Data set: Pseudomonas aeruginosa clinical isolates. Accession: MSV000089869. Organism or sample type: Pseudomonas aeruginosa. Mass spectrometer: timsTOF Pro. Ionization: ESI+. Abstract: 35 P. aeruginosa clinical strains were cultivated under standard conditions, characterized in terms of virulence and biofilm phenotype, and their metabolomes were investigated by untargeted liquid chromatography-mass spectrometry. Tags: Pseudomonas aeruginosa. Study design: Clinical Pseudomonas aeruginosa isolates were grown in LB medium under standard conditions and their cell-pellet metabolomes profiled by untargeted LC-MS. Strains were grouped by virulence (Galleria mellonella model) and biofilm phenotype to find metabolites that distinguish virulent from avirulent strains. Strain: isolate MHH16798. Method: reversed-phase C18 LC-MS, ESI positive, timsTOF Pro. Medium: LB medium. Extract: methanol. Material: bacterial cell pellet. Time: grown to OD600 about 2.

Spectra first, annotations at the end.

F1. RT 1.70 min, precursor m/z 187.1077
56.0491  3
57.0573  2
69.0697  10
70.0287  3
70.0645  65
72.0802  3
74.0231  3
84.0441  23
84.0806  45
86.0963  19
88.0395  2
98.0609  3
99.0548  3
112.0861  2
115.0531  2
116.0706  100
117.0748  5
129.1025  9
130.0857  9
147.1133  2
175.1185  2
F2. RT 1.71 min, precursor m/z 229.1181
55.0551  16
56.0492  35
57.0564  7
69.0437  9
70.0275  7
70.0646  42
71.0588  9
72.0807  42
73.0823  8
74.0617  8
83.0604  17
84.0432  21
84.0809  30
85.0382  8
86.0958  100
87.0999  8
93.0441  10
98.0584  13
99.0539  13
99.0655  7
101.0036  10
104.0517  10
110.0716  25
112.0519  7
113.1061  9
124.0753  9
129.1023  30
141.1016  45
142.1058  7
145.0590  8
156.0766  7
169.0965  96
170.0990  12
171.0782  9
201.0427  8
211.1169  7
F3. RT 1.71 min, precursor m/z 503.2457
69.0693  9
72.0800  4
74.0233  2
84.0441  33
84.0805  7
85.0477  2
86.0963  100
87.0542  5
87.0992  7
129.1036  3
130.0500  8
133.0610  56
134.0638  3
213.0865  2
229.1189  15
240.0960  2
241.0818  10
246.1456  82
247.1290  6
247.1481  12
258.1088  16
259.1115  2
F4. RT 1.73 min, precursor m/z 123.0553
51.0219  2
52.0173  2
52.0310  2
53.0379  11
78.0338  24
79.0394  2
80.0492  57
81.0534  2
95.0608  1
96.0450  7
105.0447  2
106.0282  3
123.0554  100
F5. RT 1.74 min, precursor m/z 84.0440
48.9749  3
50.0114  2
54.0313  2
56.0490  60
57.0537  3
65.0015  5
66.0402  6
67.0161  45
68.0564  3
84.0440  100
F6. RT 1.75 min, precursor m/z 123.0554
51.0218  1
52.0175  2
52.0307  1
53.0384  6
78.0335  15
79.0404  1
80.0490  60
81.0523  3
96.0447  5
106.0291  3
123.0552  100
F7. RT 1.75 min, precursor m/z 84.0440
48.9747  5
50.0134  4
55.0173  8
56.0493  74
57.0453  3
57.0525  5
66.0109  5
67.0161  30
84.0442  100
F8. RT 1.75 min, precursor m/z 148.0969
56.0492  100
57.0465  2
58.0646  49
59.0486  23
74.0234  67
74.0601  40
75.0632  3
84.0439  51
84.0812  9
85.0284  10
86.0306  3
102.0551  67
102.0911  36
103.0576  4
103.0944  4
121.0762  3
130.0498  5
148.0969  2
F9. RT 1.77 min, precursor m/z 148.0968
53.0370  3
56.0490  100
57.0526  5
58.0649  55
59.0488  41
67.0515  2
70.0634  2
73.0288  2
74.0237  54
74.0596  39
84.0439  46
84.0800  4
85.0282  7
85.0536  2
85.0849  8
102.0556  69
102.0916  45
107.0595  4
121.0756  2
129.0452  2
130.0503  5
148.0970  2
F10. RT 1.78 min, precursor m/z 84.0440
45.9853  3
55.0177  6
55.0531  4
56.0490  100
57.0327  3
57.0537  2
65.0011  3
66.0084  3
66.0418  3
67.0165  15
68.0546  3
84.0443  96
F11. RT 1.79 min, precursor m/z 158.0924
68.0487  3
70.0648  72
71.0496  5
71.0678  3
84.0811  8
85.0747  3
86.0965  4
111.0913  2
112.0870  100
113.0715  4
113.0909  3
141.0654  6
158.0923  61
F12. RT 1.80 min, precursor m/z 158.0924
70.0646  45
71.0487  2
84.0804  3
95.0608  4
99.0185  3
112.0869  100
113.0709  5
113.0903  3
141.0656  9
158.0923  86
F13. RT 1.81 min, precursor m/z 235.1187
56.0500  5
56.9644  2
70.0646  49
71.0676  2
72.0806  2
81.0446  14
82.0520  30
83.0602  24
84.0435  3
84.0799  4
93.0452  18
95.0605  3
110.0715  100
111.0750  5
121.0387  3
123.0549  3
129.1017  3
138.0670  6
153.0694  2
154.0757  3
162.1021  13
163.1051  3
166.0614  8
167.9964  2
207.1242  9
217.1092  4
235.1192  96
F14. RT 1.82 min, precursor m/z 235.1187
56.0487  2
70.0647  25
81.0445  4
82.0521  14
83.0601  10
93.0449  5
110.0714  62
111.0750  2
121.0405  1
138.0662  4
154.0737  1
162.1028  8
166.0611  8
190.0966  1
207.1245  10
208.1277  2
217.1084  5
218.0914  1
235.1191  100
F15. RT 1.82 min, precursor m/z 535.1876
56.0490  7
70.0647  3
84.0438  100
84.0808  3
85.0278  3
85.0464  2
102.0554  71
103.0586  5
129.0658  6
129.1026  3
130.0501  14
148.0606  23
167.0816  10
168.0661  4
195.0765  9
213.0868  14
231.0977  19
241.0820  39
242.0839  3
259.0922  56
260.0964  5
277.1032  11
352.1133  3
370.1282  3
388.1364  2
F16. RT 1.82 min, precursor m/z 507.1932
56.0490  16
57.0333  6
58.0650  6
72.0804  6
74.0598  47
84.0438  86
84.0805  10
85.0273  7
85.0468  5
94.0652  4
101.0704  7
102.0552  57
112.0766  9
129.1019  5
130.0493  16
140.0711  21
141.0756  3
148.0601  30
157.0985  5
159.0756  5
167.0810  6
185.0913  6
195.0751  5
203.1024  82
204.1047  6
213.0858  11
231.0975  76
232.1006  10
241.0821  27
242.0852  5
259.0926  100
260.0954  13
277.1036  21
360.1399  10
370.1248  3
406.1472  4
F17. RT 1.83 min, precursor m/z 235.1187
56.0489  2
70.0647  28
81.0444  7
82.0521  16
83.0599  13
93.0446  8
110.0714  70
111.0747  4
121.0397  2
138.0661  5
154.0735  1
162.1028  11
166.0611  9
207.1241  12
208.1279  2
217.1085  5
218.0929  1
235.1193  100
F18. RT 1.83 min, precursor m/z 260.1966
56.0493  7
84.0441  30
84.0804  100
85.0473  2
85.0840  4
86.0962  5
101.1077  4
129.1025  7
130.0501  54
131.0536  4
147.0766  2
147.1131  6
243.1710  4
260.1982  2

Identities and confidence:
F1 (187.1077): Likely formula C8H14N2O3 ([M+H]+, ion C8H15N2O3+). Class: Carboxylic acids and derivatives. (p = 0.95).
Ranked candidates for C8H14N2O3 [M+H]+: Alanyl-proline, CC(N)C(=O)N1CCCC1C(=O)O, p=0.46 | other, p=0.54
Peak formulas, by exact mass: m/z 130.0857 C6H12NO2+ (loss of C2H3NO) | m/z 129.1025 C6H13N2O+ (loss of C2H2O2) | m/z 116.0706 C5H10NO2+ (loss of C3H5NO) | m/z 86.0963 C5H12N+ | m/z 84.0806 C5H10N+ | m/z 84.0441 C4H6NO+ | m/z 70.0645 C4H8N+ | m/z 69.0697 C5H9+
F2 (229.1181): Likely formula C10H16N2O4 ([M+H]+, ion C10H17N2O4+). Class: Carboxylic acids and derivatives.
Peak formulas, by exact mass: m/z 169.0965 C8H13N2O2+ (loss of C2H4O2) | m/z 141.1016 C7H13N2O+ (loss of C3H4O3) | m/z 129.1023 C6H13N2O+ | m/z 124.0753 C7H10NO+ | m/z 93.0441 C5H5N2+ | m/z 86.0958 C5H12N+ | m/z 84.0809 C5H10N+ | m/z 83.0604 C4H7N2+ | m/z 72.0807 C4H10N+ | m/z 70.0646 C4H8N+ | m/z 56.0492 C3H6N+ | m/z 55.0551 C4H7+
F3 (503.2457): The ion is C20H35N6O9+. (p = 1.00).
Peak formulas, by exact mass: m/z 258.1088 C10H16N3O5+ | m/z 247.1290 C10H19N2O5+ | m/z 246.1456 C10H20N3O4+ | m/z 241.0818 C10H13N2O5+ | m/z 133.0610 C4H9N2O3+ | m/z 130.0500 C5H8NO3+ | m/z 86.0963 C5H12N+ | m/z 84.0805 C5H10N+ | m/z 84.0441 C4H6NO+ | m/z 72.0800 C4H10N+ | m/z 69.0693 C5H9+
F4 (123.0553): Nicotinamide, C6H6N2O, [M+H]+, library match (level 2). SMILES N=C(O)c1cccnc1. Compound class: Organoheterocyclic compounds > Pyridines and derivatives.
Peak formulas, by exact mass: m/z 123.0554 C6H7N2O+ (precursor) | m/z 106.0282 C6H4NO+ (loss of NH3) | m/z 105.0447 C6H5N2+ (loss of H2O) | m/z 96.0450 C5H6NO+ (loss of HCN) | m/z 95.0608 C5H7N2+ (loss of CO) | m/z 80.0492 C5H6N+ (loss of HNCO) | m/z 78.0338 C5H4N+ (loss of CH3NO) | m/z 53.0379 C4H5+ (loss of C2H2N2O) | m/z 52.0173 C3H2N+ (loss of C3H5NO)
F5 (84.0440): The ion is C4H6NO+. May be an in-source fragment.
Peak formulas, by exact mass: m/z 84.0440 C4H6NO+ (precursor) | m/z 56.0490 C3H6N+ (loss of CO)
F6 (123.0554): Level 2: Nicotinamide | C6H6N2O | [M+H]+ | c1ccncc1C(=N)O. (Pyridines and derivatives).
Peak formulas, by exact mass: m/z 123.0552 C6H7N2O+ (precursor) | m/z 106.0291 C6H4NO+ (loss of NH3) | m/z 96.0447 C5H6NO+ (loss of HCN) | m/z 80.0490 C5H6N+ (loss of HNCO) | m/z 78.0335 C5H4N+ (loss of CH3NO) | m/z 53.0384 C4H5+ (loss of C2H2N2O) | m/z 52.0175 C3H2N+ (loss of C3H5NO)
F7 (84.0440): The ion is C4H6NO+. May be an in-source fragment. (p = 0.97).
Peak formulas, by exact mass: m/z 84.0442 C4H6NO+ (precursor) | m/z 56.0493 C3H6N+ (loss of CO) | m/z 55.0173 C3H3O+ (loss of CH3N)
F8 (148.0969): The ion is C6H14NO3+. Class: Carboxylic acids and derivatives. (p = 1.00).
Peak formulas, by exact mass: m/z 148.0969 C6H14NO3+ (precursor) | m/z 102.0911 C5H12NO+ (loss of CH2O2) | m/z 102.0551 C4H8NO2+ (loss of C2H6O) | m/z 85.0284 C4H5O2+ (loss of C2H9NO) | m/z 84.0812 C5H10N+ (loss of CH2O2 + H2O) | m/z 84.0439 C4H6NO+ (loss of C2H8O2) | m/z 74.0601 C3H8NO+ (loss of C3H6O2) | m/z 74.0234 C2H4NO2+ (loss of C4H10O) | m/z 59.0486 C3H7O+ (loss of C3H7NO2) | m/z 58.0646 C3H8N+ (loss of C3H6O3) | m/z 56.0492 C3H6N+ (loss of C3H8O3)
F9 (148.0968): The ion is C6H14NO3+. Class: Carboxylic acids and derivatives. (p = 1.00).
Peak formulas, by exact mass: m/z 148.0970 C6H14NO3+ (precursor) | m/z 102.0916 C5H12NO+ (loss of CH2O2) | m/z 102.0556 C4H8NO2+ (loss of C2H6O) | m/z 85.0282 C4H5O2+ (loss of C2H9NO) | m/z 84.0800 C5H10N+ (loss of CH2O2 + H2O) | m/z 84.0439 C4H6NO+ (loss of C2H8O2) | m/z 74.0596 C3H8NO+ (loss of C3H6O2) | m/z 74.0237 C2H4NO2+ (loss of C4H10O) | m/z 59.0488 C3H7O+ (loss of C3H7NO2) | m/z 58.0649 C3H8N+ (loss of C3H6O3) | m/z 56.0490 C3H6N+ (loss of C3H8O3)
F10 (84.0440): The ion is C4H6NO+. May be an in-source fragment. (p = 0.96).
Peak formulas, by exact mass: m/z 84.0443 C4H6NO+ (precursor) | m/z 56.0490 C3H6N+ (loss of CO) | m/z 55.0177 C3H3O+ (loss of CH3N)
F11 (158.0924): Likely formula C6H11N3O2 ([M+H]+, ion C6H12N3O2+). Class: Carboxylic acids and derivatives. (p = 0.97).
Ranked candidates for C6H11N3O2 [M+H]+: 2-amino-5-(cyanoamino)pentanoic acid, N#CNCCCC(N)C(=O)O, p=0.30 | NC1=NCCCC(C(=O)O)N1, p=0.23 | 2-amino-2-(propyliminomethylimino)acetic acid, CCCN=CN=C(N)C(=O)O, p=0.04 | other, p=0.43
Peak formulas, by exact mass: m/z 158.0923 C6H12N3O2+ (precursor) | m/z 141.0654 C6H9N2O2+ (loss of NH3) | m/z 113.0715 C5H9N2O+ (loss of CH3NO) | m/z 112.0870 C5H10N3+ (loss of CH2O2) | m/z 86.0965 C5H12N+ (loss of CN2O2) | m/z 84.0811 C5H10N+ (loss of CH2N2O2) | m/z 71.0496 C4H7O+ (loss of C2H5N3O) | m/z 70.0648 C4H8N+ (loss of C2H4N2O2)
F12 (158.0924): Likely formula C6H11N3O2 ([M+H]+, ion C6H12N3O2+). Class: Carboxylic acids and derivatives.
Ranked candidates for C6H11N3O2 [M+H]+: 2-amino-5-(cyanoamino)pentanoic acid, N#CNCCCC(N)C(=O)O, p=0.30 | NC1=NCCCC(C(=O)O)N1, p=0.23 | 2-amino-2-(propyliminomethylimino)acetic acid, CCCN=CN=C(N)C(=O)O, p=0.04 | other, p=0.43
Peak formulas, by exact mass: m/z 158.0923 C6H12N3O2+ (precursor) | m/z 141.0656 C6H9N2O2+ (loss of NH3) | m/z 113.0709 C5H9N2O+ (loss of CH3NO) | m/z 112.0869 C5H10N3+ (loss of CH2O2) | m/z 70.0646 C4H8N+ (loss of C2H4N2O2)
F13 (235.1187): Cyclo(his-pro), C11H14N4O2, [M+H]+, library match (level 2). SMILES O=C1NC(Cc2cnc[nH]2)C(=O)N2CCCC12 Regioisomers cannot be ruled out by MS2. Class: Organic acids and derivatives > Carboxylic acids and derivatives.
Peak formulas, by exact mass: m/z 235.1192 C11H15N4O2+ (precursor) | m/z 217.1092 C11H13N4O+ (loss of H2O) | m/z 207.1242 C10H15N4O+ (loss of CO) | m/z 166.0614 C7H8N3O2+ (loss of C4H7N) | m/z 162.1021 C9H12N3+ (loss of C2H3NO2) | m/z 138.0670 C6H8N3O+ (loss of C5H7NO) | m/z 123.0549 C6H7N2O+ | m/z 121.0387 C6H5N2O+ | m/z 110.0715 C5H8N3+ | m/z 95.0605 C5H7N2+ | m/z 93.0452 C5H5N2+ | m/z 83.0602 C4H7N2+ | m/z 81.0446 C4H5N2+ | m/z 70.0646 C4H8N+ | m/z 56.0500 C3H6N+
F14 (235.1187): Neutral formula C11H14N4O2 ([M+H]+); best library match Cyclo(his-pro), SMILES O=C1NC(Cc2cnc[nH]2)C(=O)N2CCCC12. Compound class: Carboxylic acids and derivatives.
Peak formulas, by exact mass: m/z 235.1191 C11H15N4O2+ (precursor) | m/z 217.1084 C11H13N4O+ (loss of H2O) | m/z 207.1245 C10H15N4O+ (loss of CO) | m/z 190.0966 C10H12N3O+ (loss of CH3NO) | m/z 166.0611 C7H8N3O2+ (loss of C4H7N) | m/z 162.1028 C9H12N3+ (loss of C2H3NO2) | m/z 138.0662 C6H8N3O+ (loss of C5H7NO) | m/z 121.0405 C6H5N2O+ | m/z 110.0714 C5H8N3+ | m/z 93.0449 C5H5N2+ | m/z 83.0601 C4H7N2+ | m/z 81.0445 C4H5N2+ | m/z 70.0647 C4H8N+ | m/z 56.0487 C3H6N+
F15 (535.1876): Likely formula C20H30N4O13 ([M+H]+, ion C20H31N4O13+). (p = 1.00).
Ranked candidates for C20H30N4O13 [M+H]+: NC(CCC(=O)O)C(=O)NC(CCC(=O)O)C(=O)NC(CCC(=O)O)C(=O)NC(CCC(=O)O)C(=O)O (in silico), p=0.12 | NC(CCC(=O)NC(CCC(=O)O)C(=O)NC(CCC(=O)NC(CCC(=O)O)C(=O)O)C(=O)O)C(=O)O, p=0.06 | NC(CCC(=O)O)C(=O)NC(CCC(=O)NC(CCC(=O)NC(CCC(=O)O)C(=O)O)C(=O)O)C(=O)O, p=0.03 | other, p=0.79
Peak formulas, by exact mass: m/z 277.1032 C10H17N2O7+ | m/z 259.0922 C10H15N2O6+ | m/z 241.0820 C10H13N2O5+ | m/z 231.0977 C9H15N2O5+ | m/z 213.0868 C9H13N2O4+ | m/z 195.0765 C9H11N2O3+ | m/z 168.0661 C8H10NO3+ | m/z 167.0816 C8H11N2O2+ | m/z 148.0606 C5H10NO4+ | m/z 130.0501 C5H8NO3+ | m/z 129.0658 C5H9N2O2+ | m/z 102.0554 C4H8NO2+ | m/z 84.0438 C4H6NO+ | m/z 56.0490 C3H6N+
F16 (507.1932): Likely formula C19H30N4O12 ([M+H]+, ion C19H31N4O12+). Class: Polypeptides. (p = 0.99).
Ranked candidates for C19H30N4O12 [M+H]+: CC(O)C(N)C(=O)NC(CCC(=O)O)C(=O)NC(CCC(=O)O)C(=O)NC(CCC(=O)O)C(=O)O (in silico), p=0.11 | other, p=0.89
Peak formulas, by exact mass: m/z 360.1399 C14H22N3O8+ | m/z 277.1036 C10H17N2O7+ | m/z 259.0926 C10H15N2O6+ | m/z 241.0821 C10H13N2O5+ | m/z 231.0975 C9H15N2O5+ | m/z 203.1024 C8H15N2O4+ | m/z 185.0913 C8H13N2O3+ | m/z 167.0810 C8H11N2O2+ | m/z 159.0756 C6H11N2O3+ | m/z 148.0601 C5H10NO4+ | m/z 140.0711 C7H10NO2+ | m/z 130.0493 C5H8NO3+ | m/z 129.1019 C6H13N2O+ | m/z 112.0766 C6H10NO+ | m/z 102.0552 C4H8NO2+ | m/z 101.0704 C4H9N2O+ | m/z 84.0805 C5H10N+ | m/z 84.0438 C4H6NO+ | m/z 74.0598 C3H8NO+ | m/z 72.0804 C4H10N+ | m/z 58.0650 C3H8N+ | m/z 57.0333 C3H5O+ | m/z 56.0490 C3H6N+
F17 (235.1187): Level 2: Cyclo(his-pro) | C11H14N4O2 | [M+H]+ | [nH]1cncc1CC1NC(=O)C2CCCN2C1=O. Class: Organic acids and derivatives > Carboxylic acids and derivatives.
Peak formulas, by exact mass: m/z 235.1193 C11H15N4O2+ (precursor) | m/z 217.1085 C11H13N4O+ (loss of H2O) | m/z 207.1241 C10H15N4O+ (loss of CO) | m/z 166.0611 C7H8N3O2+ (loss of C4H7N) | m/z 162.1028 C9H12N3+ (loss of C2H3NO2) | m/z 138.0661 C6H8N3O+ (loss of C5H7NO) | m/z 121.0397 C6H5N2O+ | m/z 110.0714 C5H8N3+ | m/z 93.0446 C5H5N2+ | m/z 83.0599 C4H7N2+ | m/z 81.0444 C4H5N2+ | m/z 70.0647 C4H8N+ | m/z 56.0489 C3H6N+
F18 (260.1966): The ion is C12H26N3O3+. Class: Carboxylic acids and derivatives.
Peak formulas, by exact mass: m/z 260.1982 C12H26N3O3+ (precursor) | m/z 147.1131 C6H15N2O2+ | m/z 130.0501 C5H8NO3+ | m/z 129.1025 C6H13N2O+ | m/z 101.1077 C5H13N2+ | m/z 86.0962 C5H12N+ | m/z 84.0804 C5H10N+ | m/z 84.0441 C4H6NO+ | m/z 56.0493 C3H6N+
